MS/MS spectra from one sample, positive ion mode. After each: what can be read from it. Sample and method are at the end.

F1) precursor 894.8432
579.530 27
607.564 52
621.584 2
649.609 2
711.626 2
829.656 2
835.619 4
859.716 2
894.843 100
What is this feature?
[M+NH4]+ of TG 53:0, C56H108O6 (rule-based lipid annotation). tR 669 s.
Annotated peaks: 894.843 C56H112NO6+ (precursor) | 607.564 C39H75O4+

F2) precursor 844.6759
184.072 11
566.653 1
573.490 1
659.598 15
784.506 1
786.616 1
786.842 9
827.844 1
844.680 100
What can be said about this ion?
[M+H]+ of PC 40:1, C48H94NO8P (rule-based lipid annotation). tR 677 s.
Annotated peaks: 844.680 C48H95NO8P+ (precursor) | 659.598 C43H79O4+ | 184.072 C5H15NO4P+

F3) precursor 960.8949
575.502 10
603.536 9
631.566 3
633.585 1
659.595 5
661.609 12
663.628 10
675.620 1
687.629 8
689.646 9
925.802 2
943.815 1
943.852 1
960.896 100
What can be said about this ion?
Level 3: TG 58:2 | C61H114O6 | [M+NH4]+. tR 679 s.
Annotated peaks: 960.896 C61H118NO6+ (precursor) | 689.646 C45H85O4+ | 687.629 C45H83O4+ | 663.628 C43H83O4+ | 661.609 C43H81O4+ | 659.595 C43H79O4+ | 631.566 C41H75O4+ | 603.536 C39H71O4+ | 575.502 C37H67O4+

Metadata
Sample origin: Mus musculus
Study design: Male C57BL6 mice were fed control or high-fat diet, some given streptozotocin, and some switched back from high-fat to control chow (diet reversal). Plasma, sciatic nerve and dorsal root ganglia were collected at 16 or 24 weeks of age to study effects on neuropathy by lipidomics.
Time: 24 weeks of age
Material: sciatic nerve
Strain: C57BL/6
Treatment: high-fat diet, diet reversed to control
Project: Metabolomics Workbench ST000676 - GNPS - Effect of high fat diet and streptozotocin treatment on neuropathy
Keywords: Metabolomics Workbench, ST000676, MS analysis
